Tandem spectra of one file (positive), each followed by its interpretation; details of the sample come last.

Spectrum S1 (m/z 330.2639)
>30%: [172.169 [C10H22NO+]]
10-30%: [95.086 [C7H11+] 174.112 [C8H16NO3+] 173.173 330.263 [C18H36NO4+ (precursor)]]
<10%: [312.253 [C18H34NO3+ (loss of H2O)] 295.226 81.070 [C6H9+] 277.215 138.091 [C8H12NO+]]
-> Likely formula C18H35NO4 ([M+H]+, ion C18H36NO4+). Confidence 0.86. Observed at 3.7 min.

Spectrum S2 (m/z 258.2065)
>30%: [170.117 [C9H16NO2+ (loss of C5H12O)] 240.196 [C14H26NO2+ (loss of H2O)] 88.113 [C5H14N+]]
10-30%: [152.107 241.199 124.112 [C8H14N+] 171.121]
<10%: [107.086 [C8H11+] 258.206 [C14H28NO3+ (precursor)] 212.201 [C13H26NO+ (loss of CH2O2)]]
-> Likely formula C14H27NO3 ([M+H]+, ion C14H28NO3+). Class: Fatty Acyls. Confidence 0.99. Observed at 3.7 min.
Chance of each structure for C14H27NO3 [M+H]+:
  0.26 9-oxo-9-(pentylamino)nonanoic acid, CCCCCNC(=O)CCCCCCCC(=O)O
  0.07 CCC(C)CNC(=O)CCCCCCCC(=O)O (in silico)
  0.67 not listed

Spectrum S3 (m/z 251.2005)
>30%: [95.086 [C7H11+] 109.101 [C8H13+] 81.070 [C6H9+] 251.200 [C16H27O2+ (precursor)]]
10-30%: [123.117 [C9H15+] 229.074 93.070 [C7H9+] 121.101 133.101 135.117]
-> The ion is C16H27O2+. Confidence 1.00. Observed at 3.7 min.

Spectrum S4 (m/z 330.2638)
>30%: [95.086 [C7H11+] 174.112 [C8H16NO3+]]
10-30%: [277.216 [C18H29O2+ (loss of 2 H2O + NH3)] 138.091 [C8H12NO+] 173.117 [C9H17O3+] 109.101 [C8H13+] 312.253 [C18H34NO3+ (loss of H2O)] 330.263 [C18H36NO4+ (precursor)] 81.070 [C6H9+] 295.226 [C18H31O3+ (loss of H2O + NH3)]]
-> The ion is C18H36NO4+. Confidence 0.99. Observed at 3.8 min.

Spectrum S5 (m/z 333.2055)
>30%: [315.195 [C20H27O3+ (loss of H2O)] 269.190 [C19H25O+ (loss of CH2O2 + H2O)] 287.200 [C19H27O2+ (loss of CH2O2)] 147.080 [C10H11O+] 133.101 95.086 [C7H11+] 316.197]
10-30%: [81.070 [C6H9+] 109.101 [C8H13+] 107.087]
-> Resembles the [M+H-H2O]+ spectrum of 12,15-dihydroxy-7-methyl-8-oxabicyclo[11.3.0]hexadeca-2,10-dien-9-one (CC1CCCC=CC2CC(O)CC2C(O)C=CC(=O)O1, m/z 263.1642); the precursor differs by +C4H6O. Ion formula C20H29O4+. The scaffold is a hypothesis. Observed at 3.8 min.

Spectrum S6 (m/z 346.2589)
>30%: [127.112 [C8H15O+] 173.117 [C9H17O3+] 109.101 [C8H13+] 155.106 [C9H15O2+] 81.070 [C6H9+]]
10-30%: [170.154 [C10H20NO+] 277.216 125.096 [C8H13O+] 95.086 [C7H11+] 93.070 [C7H9+]]
-> The ion is C18H36NO5+. Class: Fatty Acyls. Confidence 1.00. Observed at 3.8 min.

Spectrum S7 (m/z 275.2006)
>30%: [275.200 [C18H27O2+ (precursor)]]
10-30%: [231.174 [C16H23O+ (loss of C2H4O)] 121.101 93.070 [C7H9+] 119.086 [C9H11+] 123.081 [C8H11O+] 105.070 [C8H9+] 133.101 81.070 [C6H9+] 147.117 [C11H15+]]
-> The ion is C18H27O2+. Confidence 1.00. Observed at 3.9 min.

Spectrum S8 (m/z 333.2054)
>30%: [315.195 [C20H27O3+ (loss of H2O)] 269.190 [C19H25O+ (loss of CH2O2 + H2O)] 333.204 [C20H29O4+ (precursor)] 297.185 [C20H25O2+ (loss of 2 H2O)] 231.138 [C15H19O2+] 316.198 287.200 [C19H27O2+ (loss of CH2O2)] 298.188 277.143 [C16H21O4+ (loss of C4H8)]]
10-30%: [270.193]
-> The ion is C20H29O4+. Confidence 1.00. Observed at 3.9 min.

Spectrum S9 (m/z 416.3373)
>30%: [130.123 [C7H16NO+] 302.232 [C16H32NO4+] 416.337 [C23H46NO5+ (precursor)]]
<10%: [303.236 131.126 230.211 [C13H28NO2+] 173.117 [C9H17O3+] 272.222 155.107]
-> Formula C23H45NO5 ([M+H]+), rings plus double bonds: 2. No structure assigned. Observed at 3.9 min.

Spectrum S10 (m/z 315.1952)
>30%: [297.184 [C20H25O2+ (loss of H2O)] 269.190 [C19H25O+ (loss of CH2O2)] 315.195 [C20H27O3+ (precursor)] 251.179 [C19H23+ (loss of CH2O2 + H2O)] 142.159]
10-30%: [298.188 211.148 [C16H19+] 299.200 131.086 [C10H11+] 195.117 [C15H15+]]
-> The ion is C20H27O3+. Confidence 1.00. Observed at 3.9 min.
Chance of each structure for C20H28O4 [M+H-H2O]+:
  0.16 CC(C)(O)c1ccc2c(c1)C(O)CC1C(C)(C(=O)O)CCCC21C
  0.84 not listed

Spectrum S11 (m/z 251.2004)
>30%: [99.081 [C6H11O+] 251.201 [C16H27O2+ (precursor)] 81.070 [C6H9+] 95.086 [C7H11+] 121.101 135.117 109.101 [C8H13+] 233.190 [C16H25O+ (loss of H2O)] 93.070 [C7H9+]]
10-30%: [107.086 [C8H11+]]
-> The ion is C16H27O2+. Confidence 1.00. Observed at 3.9 min.

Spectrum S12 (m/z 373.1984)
>30%: [373.198 [C20H30NaO5+ (precursor)]]
10-30%: [355.188 [C20H28NaO4+ (loss of H2O)]]
<10%: [311.198 [C19H28NaO2+ (loss of CH2O3)] 356.197 [C20H29NaO4+•] 331.190 [C18H28NaO4+ (loss of C2H2O)] 95.086 [C7H11+] 203.107 [C13H15O2+] 132.029 151.075 [C9H11O2+] 81.070 [C6H9+]]
-> Likely formula C20H30O5 ([M+Na]+, ion C20H30NaO5+). Confidence 0.98. Observed at 4.0 min.

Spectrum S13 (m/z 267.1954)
>30%: [267.195 [C16H27O3+ (precursor)] 249.185 [C16H25O2+ (loss of H2O)] 95.086 [C7H11+] 137.096 [C9H13O+] 109.101 [C8H13+] 81.070 [C6H9+] 121.101 133.101 107.086 [C8H11+] 93.070 [C7H9+]]
-> Likely formula C16H26O3 ([M+H]+, ion C16H27O3+). Confidence 0.79. Observed at 4.0 min.
Chance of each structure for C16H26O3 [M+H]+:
  0.15 9-(5-propylfuran-2-yl)nonanoic acid, CCCc1ccc(CCCCCCCCC(=O)O)o1
  0.13 5-Butyl-2-furanoctanoic acid, CCCCc1ccc(CCCCCCCC(=O)O)o1
  0.72 not listed

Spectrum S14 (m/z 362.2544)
>30%: [291.195 [C18H27O3+ (loss of H9NO3)] 125.096 [C8H13O+] 95.086 [C7H11+] 81.070 [C6H9+] 97.102 [C7H13+] 93.070 [C7H9+] 107.086 [C8H11+] 189.112 [C9H17O4+] 109.101 [C8H13+] 83.086 [C6H11+]]
-> The ion is C18H36NO6+. Confidence 1.00. Observed at 4.0 min.

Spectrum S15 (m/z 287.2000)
>30%: [287.200 [C19H27O2+ (precursor)] 109.101 [C8H13+] 95.086 [C7H11+] 81.070 [C6H9+] 201.127 [C14H17O+ (loss of C5H10O)] 251.201]
10-30%: [173.135 107.087 121.103 133.103]
-> The ion is C19H27O2+. Confidence 0.99. Observed at 4.0 min.
Chance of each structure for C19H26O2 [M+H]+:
  0.07 1 androstenedione, CC12CCC3C(CCC4CC(=O)C=CC43C)C1CCC2=O
  0.03 CC12CCC3C(CCC4CC(=O)CCC43C)C1C=CC2=O
  0.90 not listed

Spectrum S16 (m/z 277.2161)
>30%: [277.216 [C18H29O2+ (precursor)] 121.101 135.117 231.174 [C16H23O+ (loss of C2H6O)] 93.070 [C7H9+] 107.086 [C8H11+] 95.086 [C7H11+] 123.081 [C8H11O+]]
10-30%: [149.132 [C11H17+] 81.070 [C6H9+]]
-> The ion is C18H29O2+. Confidence 1.00. Observed at 4.0 min.

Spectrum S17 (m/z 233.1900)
>30%: [233.190 [C16H25O+ (precursor)] 149.096 [C10H13O+ (loss of C6H12)]]
10-30%: [215.179 [C16H23+ (loss of H2O)] 121.101 95.086 [C7H11+] 133.103 107.086 [C8H11+] 161.132 [C12H17+ (loss of C4H8O)] 135.117 93.070 [C7H9+]]
-> The ion is C16H25O+. Confidence 1.00. Observed at 4.0 min.

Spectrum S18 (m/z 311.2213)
>30%: [293.211 [C18H29O3+ (loss of H2O)] 275.200 [C18H27O2+ (loss of 2 H2O)]]
10-30%: [294.214 163.112 [C11H15O+] 139.114 109.103 99.083 125.098 151.112 [C10H15O+] 95.088]
-> The ion is C18H31O4+. Confidence 1.00. Observed at 4.0 min.

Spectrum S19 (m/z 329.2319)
>30%: [293.211 [C18H29O3+ (loss of 2 H2O)] 203.106 157.122 [C9H17O2+] 139.112 [C9H15O+] 109.101 [C8H13+] 95.086 [C7H11+] 81.069 [C6H9+] 200.201]
10-30%: [275.200 [C18H27O2+ (loss of 3 H2O)] 173.116]
-> Likely formula C18H32O5 ([M+H]+, ion C18H33O5+). Confidence 0.81. Observed at 4.0 min.

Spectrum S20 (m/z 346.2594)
>30%: [293.210 [C18H29O3+ (loss of 2 H2O + NH3)] 211.132 81.070 [C6H9+] 95.086 [C7H11+] 93.070 [C7H9+] 173.117 [C9H17O3+] 109.101 [C8H13+] 157.122 [C9H17O2+] 139.112 [C9H15O+] 193.122]
-> Likely formula C18H32O5 ([M+NH4]+, ion C18H36NO5+). Confidence 0.97. Observed at 4.0 min.

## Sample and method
Species named by the depositors: Homo sapiens
Acquired on: Q Exactive
Preparation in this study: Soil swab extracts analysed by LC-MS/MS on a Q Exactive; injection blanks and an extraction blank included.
Health: post rupture
Treatment: corpse decomposition
Setting: pine forest
Time: 16 days since placement
Material: soil beneath corpse left hip
Dataset: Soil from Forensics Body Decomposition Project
